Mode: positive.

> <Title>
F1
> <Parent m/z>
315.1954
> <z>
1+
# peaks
MZ=315.1957 y=100 assignment=precursor
MZ=297.1848 y=39 assignment=C20H25O2+ loss of H2O
MZ=279.1745 y=12 assignment=C20H23O+ loss of 2 H2O
MZ=159.0809 y=11 assignment=C11H11O+ loss of C9H16O2
MZ=231.1394 y=10
MZ=213.1277 y=10 assignment=C15H17O+ loss of C5H10O2
MZ=185.0962 y=10 assignment=C13H13O+ loss of C7H14O2
MZ=143.0862 y=8 assignment=C11H11+ loss of C9H16O3
MZ=131.0853 y=8 assignment=C10H11+ loss of C10H16O3
MZ=201.1282 y=7 assignment=C14H17O+ loss of C6H10O2
MZ=95.0857 y=7 assignment=C7H11+
MZ=199.1113 y=7 assignment=C14H15O+ loss of C6H12O2
MZ=171.1178 y=7 assignment=C13H15+ loss of C7H12O3
MZ=81.0702 y=7 assignment=C6H9+
MZ=129.0701 y=7 assignment=C10H9+ loss of C10H18O3
MZ=157.1013 y=7 assignment=C12H13+ loss of C8H14O3
MZ=257.1530 y=7
MZ=155.0858 y=6 assignment=C12H11+ loss of C8H16O3
MZ=169.1011 y=6 assignment=C13H13+ loss of C7H14O3
MZ=217.1242 y=6
MZ=145.1009 y=6 assignment=C11H13+ loss of C9H14O3
MZ=195.1177 y=6 assignment=C15H15+ loss of C5H12O3
MZ=93.0704 y=6 assignment=C7H9+
MZ=187.1122 y=5 assignment=C13H15O+ loss of C7H12O2
MZ=173.0965 y=5 assignment=C12H13O+ loss of C8H14O2
MZ=181.1002 y=5
MZ=147.0806 y=5 assignment=C10H11O+ loss of C10H16O2
MZ=159.1171 y=5
MZ=117.0699 y=5 assignment=C9H9+ loss of C11H18O3
MZ=205.0820 y=5
MZ=269.1907 y=5 assignment=C19H25O+ loss of CH2O2
MZ=105.0701 y=5 assignment=C8H9+
MZ=203.1055 y=5
MZ=261.1626 y=5
MZ=91.0542 y=4 assignment=C7H7+
MZ=69.0700 y=4 assignment=C5H9+
$$$$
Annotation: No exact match. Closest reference: prostaglandin J2, CCCCCC(O)C=CC1=C(C=CCCCCC(=O)O)CCC1=O ([M+H-H2O]+ 317.2111), shifted by -2.0157 (-H2). 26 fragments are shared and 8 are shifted. Ion formula C20H27O3+. Treat the relationship as a lead only. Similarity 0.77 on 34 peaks. It comes off at 686 s. Collision energy 32.

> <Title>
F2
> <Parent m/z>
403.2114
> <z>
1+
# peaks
MZ=403.2115 y=100 assignment=precursor
MZ=385.2009 y=70 assignment=C23H29O5+ loss of H2O
MZ=339.1949 y=60 assignment=C22H27O3+ loss of CH2O2 + H2O
MZ=367.1905 y=59 assignment=C23H27O4+ loss of 2 H2O
MZ=321.1855 y=41 assignment=C22H25O2+ loss of CH6O4
MZ=349.1799 y=32 assignment=C23H25O3+ loss of 3 H2O
MZ=357.2076 y=24 assignment=C22H29O4+ loss of CH2O2
MZ=303.1762 y=15
MZ=263.1409 y=14
MZ=197.0958 y=13 assignment=C14H13O+
MZ=81.0699 y=13 assignment=C6H9+
MZ=255.1438 y=13
MZ=237.1275 y=11 assignment=C17H17O+ loss of C6H14O5
MZ=225.1314 y=11
MZ=85.0649 y=11 assignment=C5H9O+
MZ=185.0958 y=11 assignment=C13H13O+
MZ=261.1152 y=11
MZ=283.1301 y=10
MZ=281.1568 y=9
MZ=99.0801 y=9 assignment=C6H11O+
MZ=269.1160 y=9
MZ=253.1235 y=7
MZ=243.1021 y=7 assignment=C15H15O3+ loss of C8H16O3
MZ=265.1212 y=7
MZ=169.1011 y=7 assignment=C13H13+
MZ=181.1017 y=7 assignment=C14H13+
MZ=223.1122 y=7 assignment=C16H15O+ loss of C7H16O5
MZ=211.1119 y=7 assignment=C15H15O+ loss of C8H16O5
MZ=241.1221 y=7 assignment=C16H17O2+ loss of C7H14O4
MZ=287.1293 y=7
MZ=143.0859 y=6 assignment=C11H11+
MZ=171.0803 y=6 assignment=C12H11O+
MZ=213.1285 y=6 assignment=C15H17O+ loss of C8H14O5
MZ=93.0697 y=6 assignment=C7H9+
MZ=331.1709 y=6
MZ=193.1019 y=6 assignment=C15H13+
$$$$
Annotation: Ion formula C23H31O6+; adduct and structure open. (p = 0.99). It comes off at 683 s. Collision energy 32.

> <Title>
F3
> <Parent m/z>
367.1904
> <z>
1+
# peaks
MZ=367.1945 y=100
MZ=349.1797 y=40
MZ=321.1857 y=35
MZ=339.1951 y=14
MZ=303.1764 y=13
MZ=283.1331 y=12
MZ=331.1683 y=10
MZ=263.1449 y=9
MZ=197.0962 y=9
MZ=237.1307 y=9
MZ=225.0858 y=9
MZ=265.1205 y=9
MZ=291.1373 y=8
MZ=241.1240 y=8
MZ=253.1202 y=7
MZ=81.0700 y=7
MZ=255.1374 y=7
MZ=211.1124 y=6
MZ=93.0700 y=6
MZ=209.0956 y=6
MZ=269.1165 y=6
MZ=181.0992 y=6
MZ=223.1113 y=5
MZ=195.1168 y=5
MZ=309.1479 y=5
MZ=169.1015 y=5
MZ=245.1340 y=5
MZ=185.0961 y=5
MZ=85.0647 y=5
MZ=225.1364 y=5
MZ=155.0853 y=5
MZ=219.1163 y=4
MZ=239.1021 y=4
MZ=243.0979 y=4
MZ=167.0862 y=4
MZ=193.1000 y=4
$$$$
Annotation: Not annotated. It comes off at 683 s. Collision energy 32.

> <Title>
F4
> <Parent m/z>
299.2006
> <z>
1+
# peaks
MZ=299.2014 y=100 assignment=precursor
MZ=201.1276 y=18 assignment=C14H17O+ loss of C6H10O
MZ=281.1981 y=16
MZ=171.1179 y=11 assignment=C13H15+ loss of C7H12O2
MZ=159.1156 y=11
MZ=183.1162 y=11 assignment=C14H15+ loss of C6H12O2
MZ=143.0850 y=10 assignment=C11H11+ loss of C9H16O2
MZ=145.1028 y=9
MZ=93.0701 y=9 assignment=C7H9+
MZ=131.0858 y=9 assignment=C10H11+ loss of C10H16O2
MZ=117.0703 y=8 assignment=C9H9+ loss of C11H18O2
MZ=157.1008 y=8 assignment=C12H13+ loss of C8H14O2
MZ=129.0703 y=8 assignment=C10H9+ loss of C10H18O2
MZ=159.0807 y=8 assignment=C11H11O+ loss of C9H16O
MZ=81.0700 y=8 assignment=C6H9+
MZ=107.0860 y=7 assignment=C8H11+ loss of C12H16O2
MZ=155.0859 y=7 assignment=C12H11+ loss of C8H16O2
MZ=169.1017 y=7 assignment=C13H13+ loss of C7H14O2
MZ=171.0809 y=6 assignment=C12H11O+ loss of C8H16O
MZ=95.0856 y=6 assignment=C7H11+
MZ=91.0545 y=6 assignment=C7H7+
MZ=185.1330 y=6 assignment=C14H17+ loss of C6H10O2
MZ=119.0857 y=6 assignment=C9H11+ loss of C11H16O2
MZ=67.0545 y=5 assignment=C5H7+
MZ=173.1336 y=5 assignment=C13H17+ loss of C7H10O2
MZ=147.0809 y=5 assignment=C10H11O+ loss of C10H16O
MZ=271.2079 y=5
MZ=173.0962 y=5 assignment=C12H13O+ loss of C8H14O
MZ=105.0698 y=5 assignment=C8H9+ loss of C12H18O2
MZ=197.0955 y=5 assignment=C14H13O+ loss of C6H14O
MZ=281.0510 y=4
MZ=145.0651 y=4 assignment=C10H9O+ loss of C10H18O
MZ=185.0963 y=4 assignment=C13H13O+ loss of C7H14O
MZ=211.1119 y=4 assignment=C15H15O+ loss of C5H12O
MZ=199.1135 y=4
MZ=197.1326 y=4 assignment=C15H17+ loss of C5H10O2
$$$$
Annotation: Ion formula C20H27O2+; adduct and structure open. (p = 1.00). It comes off at 682 s. Collision energy 32.
Candidates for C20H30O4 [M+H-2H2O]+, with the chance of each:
- Prostaglandin J2, CCCCCC(O)C=CC1C(=O)C=CC1CC=CCCCC(=O)O, p=12%
- something else, p=88%

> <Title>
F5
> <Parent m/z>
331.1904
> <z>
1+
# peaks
MZ=331.1904 y=100 assignment=precursor
MZ=313.1801 y=61 assignment=C20H25O3+ loss of H2O
MZ=295.1696 y=23 assignment=C20H23O2+ loss of 2 H2O
MZ=185.0972 y=11 assignment=C13H13O+ loss of C7H14O3
MZ=199.1115 y=10 assignment=C14H15O+ loss of C6H12O3
MZ=277.1577 y=10
MZ=229.1217 y=9 assignment=C15H17O2+ loss of C5H10O2
MZ=211.1106 y=9
MZ=159.0806 y=9 assignment=C11H11O+ loss of C9H16O3
MZ=217.1245 y=8
MZ=171.0802 y=8 assignment=C12H11O+ loss of C8H16O3
MZ=143.0862 y=8 assignment=C11H11+ loss of C9H16O4
MZ=169.1014 y=8 assignment=C13H13+ loss of C7H14O4
MZ=237.1259 y=7
MZ=157.1006 y=6 assignment=C12H13+ loss of C8H14O4
MZ=129.0704 y=6 assignment=C10H9+
MZ=187.1120 y=6 assignment=C13H15O+ loss of C7H12O3
MZ=81.0699 y=6 assignment=C6H9+
MZ=155.0856 y=6 assignment=C12H11+ loss of C8H16O4
MZ=215.1068 y=6 assignment=C14H15O2+ loss of C6H12O2
MZ=131.0855 y=6 assignment=C10H11+
MZ=173.0956 y=6 assignment=C12H13O+ loss of C8H14O3
MZ=145.1016 y=6 assignment=C11H13+ loss of C9H14O4
MZ=253.1576 y=5
MZ=201.1284 y=5 assignment=C14H17O+ loss of C6H10O3
MZ=67.0542 y=5 assignment=C5H7+
MZ=167.0856 y=5 assignment=C13H11+ loss of C7H16O4
MZ=117.0694 y=5 assignment=C9H9+
MZ=109.0648 y=5 assignment=C7H9O+
MZ=219.1163 y=5 assignment=C17H15+ loss of C3H12O4
MZ=203.1049 y=5
MZ=123.0805 y=5 assignment=C8H11O+
MZ=195.1178 y=5 assignment=C15H15+ loss of C5H12O4
MZ=91.0539 y=5 assignment=C7H7+
MZ=147.0802 y=5 assignment=C10H11O+ loss of C10H16O3
MZ=181.1010 y=4 assignment=C14H13+ loss of C6H14O4
$$$$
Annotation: Ion formula C20H27O4+; adduct and structure open. (p = 1.00). It comes off at 686 s. Collision energy 32.

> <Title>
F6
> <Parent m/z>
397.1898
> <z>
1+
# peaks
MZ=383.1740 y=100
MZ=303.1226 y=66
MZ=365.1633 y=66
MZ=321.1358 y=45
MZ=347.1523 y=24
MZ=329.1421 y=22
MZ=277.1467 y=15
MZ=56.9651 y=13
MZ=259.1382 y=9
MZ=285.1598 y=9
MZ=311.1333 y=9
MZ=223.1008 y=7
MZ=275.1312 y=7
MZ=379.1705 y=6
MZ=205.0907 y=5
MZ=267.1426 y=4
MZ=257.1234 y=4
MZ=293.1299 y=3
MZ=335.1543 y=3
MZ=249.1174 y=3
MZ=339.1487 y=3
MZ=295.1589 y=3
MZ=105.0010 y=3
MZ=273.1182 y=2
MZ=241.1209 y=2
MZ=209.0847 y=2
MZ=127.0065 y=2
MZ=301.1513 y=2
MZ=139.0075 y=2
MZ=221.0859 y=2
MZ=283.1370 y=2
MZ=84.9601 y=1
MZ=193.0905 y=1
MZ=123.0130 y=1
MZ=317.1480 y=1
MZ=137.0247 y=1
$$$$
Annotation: No annotation. It comes off at 683 s. Collision energy 32.

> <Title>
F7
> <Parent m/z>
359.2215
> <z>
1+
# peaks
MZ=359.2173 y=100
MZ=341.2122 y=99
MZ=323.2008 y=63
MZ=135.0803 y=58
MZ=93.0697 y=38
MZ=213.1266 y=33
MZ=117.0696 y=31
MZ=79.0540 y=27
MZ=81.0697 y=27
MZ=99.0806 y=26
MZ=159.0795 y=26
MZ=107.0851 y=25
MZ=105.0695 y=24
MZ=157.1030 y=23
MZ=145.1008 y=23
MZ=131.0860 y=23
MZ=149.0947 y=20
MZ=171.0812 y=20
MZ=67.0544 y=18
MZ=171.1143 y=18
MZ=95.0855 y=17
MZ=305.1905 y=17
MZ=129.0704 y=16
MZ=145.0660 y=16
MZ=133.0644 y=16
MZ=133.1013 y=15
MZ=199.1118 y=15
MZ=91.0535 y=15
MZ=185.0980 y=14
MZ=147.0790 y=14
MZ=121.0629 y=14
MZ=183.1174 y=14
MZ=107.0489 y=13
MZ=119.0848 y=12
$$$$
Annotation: No confident match or formula. It comes off at 683 s. Collision energy 32.

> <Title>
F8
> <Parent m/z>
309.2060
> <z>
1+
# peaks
MZ=273.1853 y=100 assignment=C18H25O2+ loss of 2 H2O
MZ=291.1949 y=71 assignment=C18H27O3+ loss of H2O
MZ=131.0860 y=51 assignment=C10H11+ loss of C8H18O4
MZ=213.1637 y=46 assignment=C16H21+ loss of C2H8O4
MZ=143.0852 y=33 assignment=C11H11+ loss of C7H18O4
MZ=129.0706 y=33 assignment=C10H9+ loss of C8H20O4
MZ=157.1017 y=29 assignment=C12H13+ loss of C6H16O4
MZ=231.1729 y=26
MZ=247.1684 y=25
MZ=119.0860 y=24 assignment=C9H11+ loss of C9H18O4
MZ=133.1015 y=23 assignment=C10H13+ loss of C8H16O4
MZ=227.1802 y=21 assignment=C17H23+ loss of CH6O4
MZ=105.0701 y=20 assignment=C8H9+
MZ=117.0698 y=19 assignment=C9H9+ loss of C9H20O4
MZ=171.1182 y=19
MZ=169.1016 y=18 assignment=C13H13+ loss of C5H16O4
MZ=147.0806 y=18 assignment=C10H11O+ loss of C8H18O3
MZ=145.1014 y=18 assignment=C11H13+ loss of C7H16O4
MZ=161.0961 y=17 assignment=C11H13O+ loss of C7H16O3
MZ=187.1486 y=17 assignment=C14H19+ loss of C4H10O4
MZ=255.1731 y=17
MZ=175.0763 y=16
MZ=245.1914 y=16
MZ=185.0968 y=15
MZ=133.0655 y=14 assignment=C9H9O+ loss of C9H20O3
MZ=211.1488 y=14 assignment=C16H19+ loss of C2H10O4
MZ=229.1583 y=13 assignment=C16H21O+ loss of C2H8O3
MZ=175.1124 y=13 assignment=C12H15O+ loss of C6H14O3
MZ=189.0917 y=13
MZ=107.0849 y=13 assignment=C8H11+
MZ=81.0699 y=12 assignment=C6H9+
MZ=201.1662 y=12
MZ=155.0845 y=12
MZ=147.1165 y=12 assignment=C11H15+ loss of C7H14O4
MZ=185.1338 y=11
MZ=203.1070 y=11
$$$$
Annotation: Ion formula C18H29O4+; adduct and structure open. (p = 0.99). It comes off at 684 s. Collision energy 32.

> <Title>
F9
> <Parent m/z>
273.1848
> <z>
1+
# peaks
MZ=273.1843 y=100 assignment=precursor
MZ=213.1643 y=26 assignment=C16H21+ loss of C2H4O2
MZ=143.0855 y=21 assignment=C11H11+ loss of C7H14O2
MZ=129.0697 y=20 assignment=C10H9+ loss of C8H16O2
MZ=157.1019 y=19 assignment=C12H13+ loss of C6H12O2
MZ=131.0853 y=13 assignment=C10H11+ loss of C8H14O2
MZ=227.1830 y=13
MZ=171.1176 y=11 assignment=C13H15+ loss of C5H10O2
MZ=202.8738 y=11
MZ=117.0696 y=7 assignment=C9H9+ loss of C9H16O2
MZ=203.1067 y=7 assignment=C13H15O2+ loss of C5H10
MZ=220.8851 y=7
MZ=91.0542 y=6 assignment=C7H7+ loss of C11H18O2
MZ=185.1325 y=6 assignment=C14H17+ loss of C4H8O2
MZ=218.8687 y=6
MZ=217.1242 y=6
MZ=147.0813 y=5 assignment=C10H11O+ loss of C8H14O
MZ=175.0771 y=5
MZ=189.0922 y=5 assignment=C12H13O2+ loss of C6H12
MZ=185.0994 y=5
MZ=81.0702 y=5 assignment=C6H9+ loss of C12H16O2
MZ=255.1796 y=5
MZ=222.1455 y=5
MZ=201.8666 y=5
MZ=213.1234 y=5
MZ=258.9054 y=4
MZ=173.1346 y=4
MZ=105.0698 y=4 assignment=C8H9+ loss of C10H16O2
MZ=67.9353 y=4
MZ=119.0850 y=4 assignment=C9H11+ loss of C9H14O2
MZ=145.1007 y=4 assignment=C11H13+ loss of C7H12O2
MZ=199.1133 y=4
MZ=211.1497 y=3
MZ=219.8771 y=3
MZ=95.0865 y=3 assignment=C7H11+ loss of C11H14O2
MZ=84.9370 y=3
$$$$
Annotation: Ion formula C18H25O2+; adduct and structure open. (p = 0.99). It comes off at 685 s. Collision energy 32.

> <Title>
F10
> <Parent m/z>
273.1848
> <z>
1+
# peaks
MZ=273.1848 y=100 assignment=precursor
MZ=213.1640 y=35 assignment=C16H21+ loss of C2H4O2
MZ=129.0700 y=26 assignment=C10H9+ loss of C8H16O2
MZ=143.0856 y=25 assignment=C11H11+ loss of C7H14O2
MZ=157.1013 y=23 assignment=C12H13+ loss of C6H12O2
MZ=227.1805 y=15 assignment=C17H23+ loss of CH2O2
MZ=171.1163 y=12 assignment=C13H15+ loss of C5H10O2
MZ=255.1749 y=10 assignment=C18H23O+ loss of H2O
MZ=131.0857 y=10 assignment=C10H11+ loss of C8H14O2
MZ=189.0914 y=9 assignment=C12H13O2+ loss of C6H12
MZ=117.0699 y=8 assignment=C9H9+ loss of C9H16O2
MZ=203.1063 y=8 assignment=C13H15O2+ loss of C5H10
MZ=175.0755 y=8 assignment=C11H11O2+ loss of C7H14
MZ=217.1222 y=6 assignment=C14H17O2+ loss of C4H8
MZ=185.0962 y=6 assignment=C13H13O+ loss of C5H12O
MZ=185.1335 y=4 assignment=C14H17+ loss of C4H8O2
MZ=105.0700 y=4 assignment=C8H9+ loss of C10H16O2
MZ=145.1011 y=4 assignment=C11H13+ loss of C7H12O2
MZ=199.1116 y=4 assignment=C14H15O+ loss of C4H10O
MZ=211.1481 y=4 assignment=C16H19+ loss of C2H6O2
MZ=119.0855 y=4 assignment=C9H11+ loss of C9H14O2
MZ=161.0964 y=3 assignment=C11H13O+ loss of C7H12O
MZ=91.0543 y=3 assignment=C7H7+ loss of C11H18O2
MZ=147.0807 y=3 assignment=C10H11O+ loss of C8H14O
MZ=133.1009 y=3 assignment=C10H13+ loss of C8H12O2
MZ=220.8841 y=3
MZ=93.0700 y=3 assignment=C7H9+ loss of C11H16O2
MZ=173.1327 y=3 assignment=C13H17+ loss of C5H8O2
MZ=159.1172 y=3 assignment=C12H15+ loss of C6H10O2
MZ=79.0544 y=3 assignment=C6H7+ loss of C12H18O2
MZ=155.0861 y=3 assignment=C12H11+ loss of C6H14O2
MZ=147.1163 y=2 assignment=C11H15+ loss of C7H10O2
MZ=245.1941 y=2
MZ=55.0546 y=2 assignment=C4H7+
MZ=81.0700 y=2 assignment=C6H9+ loss of C12H16O2
MZ=67.0541 y=2 assignment=C5H7+
$$$$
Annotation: Ion formula C18H25O2+; adduct and structure open. May be an in-source fragment. (p = 0.99). It comes off at 682 s. Collision energy 32.

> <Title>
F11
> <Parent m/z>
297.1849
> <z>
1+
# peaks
MZ=297.1853 y=100 assignment=precursor
MZ=279.1736 y=19 assignment=C20H23O+ loss of H2O
MZ=283.0298 y=15
MZ=281.0513 y=10
MZ=169.1009 y=9 assignment=C13H13+ loss of C7H12O2
MZ=199.1116 y=9 assignment=C14H15O+ loss of C6H10O
MZ=213.1269 y=8 assignment=C15H17O+ loss of C5H8O
MZ=261.1636 y=7 assignment=C20H21+ loss of 2 H2O
MZ=155.0859 y=6 assignment=C12H11+ loss of C8H14O2
MZ=225.1669 y=6
MZ=185.0961 y=5 assignment=C13H13O+ loss of C7H12O
MZ=181.1017 y=5 assignment=C14H13+ loss of C6H12O2
MZ=171.1169 y=5 assignment=C13H15+ loss of C7H10O2
MZ=195.1159 y=5
MZ=143.0868 y=5
MZ=251.1832 y=5
MZ=129.0702 y=5 assignment=C10H9+ loss of C10H16O2
MZ=183.1169 y=5 assignment=C14H15+ loss of C6H10O2
MZ=131.0854 y=5 assignment=C10H11+ loss of C10H14O2
MZ=265.0178 y=5
MZ=145.1010 y=5 assignment=C11H13+ loss of C9H12O2
MZ=253.1584 y=5 assignment=C18H21O+ loss of C2H4O
MZ=237.1672 y=5
MZ=157.1017 y=4 assignment=C12H13+ loss of C8H12O2
MZ=93.0697 y=4 assignment=C7H9+
MZ=267.0002 y=4
MZ=95.0853 y=4 assignment=C7H11+
MZ=167.0857 y=4 assignment=C13H11+ loss of C7H14O2
MZ=201.1275 y=3 assignment=C14H17O+ loss of C6H8O
MZ=187.1126 y=3 assignment=C13H15O+ loss of C7H10O
MZ=81.0696 y=3 assignment=C6H9+
MZ=79.0542 y=3 assignment=C6H7+
MZ=91.0544 y=3 assignment=C7H7+
MZ=105.0698 y=3 assignment=C8H9+ loss of C12H16O2
MZ=141.0695 y=3 assignment=C11H9+ loss of C9H16O2
MZ=73.0468 y=3
$$$$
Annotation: Ion formula C20H25O2+; adduct and structure open. (p = 1.00). It comes off at 682 s. Collision energy 32.

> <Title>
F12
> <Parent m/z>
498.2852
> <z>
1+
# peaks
MZ=498.2855 y=100 assignment=precursor
MZ=370.2014 y=7 assignment=C22H28NO4+ loss of C7H12O2
MZ=93.0701 y=7 assignment=C7H9+
MZ=83.0857 y=4 assignment=C6H11+
MZ=480.2741 y=4 assignment=C29H38NO5+ loss of H2O
MZ=111.0807 y=4 assignment=C7H11O+
MZ=324.1946 y=3 assignment=C18H28O5+•
MZ=234.0767 y=3 assignment=C12H12NO4+
MZ=91.0543 y=2 assignment=C7H7+
MZ=55.0545 y=2 assignment=C4H7+
MZ=67.0545 y=2 assignment=C5H7+
MZ=55.0181 y=2 assignment=C3H3O+
MZ=356.1829 y=1
MZ=129.0898 y=1
MZ=452.2803 y=1 assignment=C28H38NO4+ loss of CH2O2
MZ=243.1246 y=1
MZ=69.0699 y=1 assignment=C5H9+
MZ=81.0699 y=1 assignment=C6H9+
MZ=188.0711 y=1 assignment=C11H10NO2+
MZ=256.1330 y=1 assignment=C16H18NO2+
MZ=263.2023 y=1
MZ=134.0974 y=1 assignment=C9H12N+
MZ=160.0614 y=1 assignment=C6H10NO4+
MZ=105.0700 y=1 assignment=C8H9+
MZ=352.1925 y=1
MZ=165.0558 y=1
MZ=147.1163 y=1 assignment=C11H15+
MZ=71.0856 y=1 assignment=C5H11+
MZ=371.2076 y=1
MZ=123.0437 y=1 assignment=C7H7O2+
MZ=131.0491 y=1 assignment=C9H7O+
MZ=245.1864 y=1
MZ=107.0505 y=1
$$$$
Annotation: Ion formula C29H40NO6+; adduct and structure open. (p = 0.97). It comes off at 683 s. Collision energy 32.

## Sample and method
Species: Homo sapiens
Mass spectrometer: Thermo Q Exactive HF-X Orbitrap
This injection: birth outcome: Not-live birth; material: seminal plasma; clinical group: low semen quality; chromatography: Reversed phase; Acquity UPLC HSS T3 C18 (100 x 2.1mm, 1.8um); seminal quality: LSQ
Title: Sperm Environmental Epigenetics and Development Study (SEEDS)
